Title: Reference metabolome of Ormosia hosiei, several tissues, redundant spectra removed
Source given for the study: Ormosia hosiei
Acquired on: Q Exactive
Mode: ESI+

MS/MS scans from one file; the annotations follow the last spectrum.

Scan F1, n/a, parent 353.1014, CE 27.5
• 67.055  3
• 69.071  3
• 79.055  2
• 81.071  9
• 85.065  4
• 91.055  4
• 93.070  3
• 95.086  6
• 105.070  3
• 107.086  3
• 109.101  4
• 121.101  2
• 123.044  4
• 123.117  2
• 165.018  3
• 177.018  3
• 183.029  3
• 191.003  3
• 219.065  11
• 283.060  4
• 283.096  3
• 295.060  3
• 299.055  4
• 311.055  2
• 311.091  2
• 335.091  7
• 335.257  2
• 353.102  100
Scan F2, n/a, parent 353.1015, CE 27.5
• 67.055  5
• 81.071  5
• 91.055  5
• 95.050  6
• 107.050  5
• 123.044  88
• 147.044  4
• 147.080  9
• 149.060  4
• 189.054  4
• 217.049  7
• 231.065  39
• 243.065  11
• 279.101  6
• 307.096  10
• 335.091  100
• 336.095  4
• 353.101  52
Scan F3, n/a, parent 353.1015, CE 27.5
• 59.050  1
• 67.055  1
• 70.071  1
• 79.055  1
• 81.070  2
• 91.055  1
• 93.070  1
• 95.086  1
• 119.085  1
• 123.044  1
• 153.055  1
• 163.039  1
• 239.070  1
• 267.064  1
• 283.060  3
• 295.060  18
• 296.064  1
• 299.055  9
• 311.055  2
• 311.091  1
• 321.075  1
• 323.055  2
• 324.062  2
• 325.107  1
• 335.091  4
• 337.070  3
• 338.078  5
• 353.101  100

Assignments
F1 (353.1014): Tentative composition C20H17O6+.
Peak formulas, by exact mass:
67.055 C5H7+
69.071 C5H9+
79.055 C6H7+
81.071 C6H9+
85.065 C5H9O+
91.055 C7H7+
93.070 C7H9+
105.070 C8H9+
107.086 C8H11+
123.044 C7H7O2+
165.018 C8H5O4+
177.018 C9H5O4+
183.029 C8H7O5+
219.065 C12H11O4+
283.060 C16H11O5+
283.096 C17H15O4+
295.060 C17H11O5+
299.055 C16H11O6+
311.055 C17H11O6+
311.091 C18H15O5+
335.091 C20H15O5+
353.102 precursor
F2 (353.1015): Ion formula C20H17O6+; adduct and structure open.
Peak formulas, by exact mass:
67.055 C5H7+
81.071 C6H9+
91.055 C7H7+
95.050 C6H7O+
107.050 C7H7O+
123.044 C7H7O2+
147.044 C9H7O2+
147.080 C10H11O+
149.060 C9H9O2+
189.054 C11H9O3+
217.049 C12H9O4+
231.065 C13H11O4+
243.065 C14H11O4+
279.101 C18H15O3+
307.096 C19H15O4+
335.091 C20H15O5+
353.101 precursor
F3 (353.1015): Ion formula C20H17O6+; adduct and structure open.
Peak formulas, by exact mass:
59.050 C3H7O+
67.055 C5H7+
79.055 C6H7+
81.070 C6H9+
91.055 C7H7+
93.070 C7H9+
119.085 C9H11+
123.044 C7H7O2+
153.055 C8H9O3+
163.039 C9H7O3+
239.070 C15H11O3+
267.064 C16H11O4+
283.060 C16H11O5+
295.060 C17H11O5+
299.055 C16H11O6+
311.055 C17H11O6+
311.091 C18H15O5+
321.075 C19H13O5+
323.055 C18H11O6+
325.107 C19H17O5+
335.091 C20H15O5+
337.070 C19H13O6+
338.078 C19H14O6+•
353.101 precursor
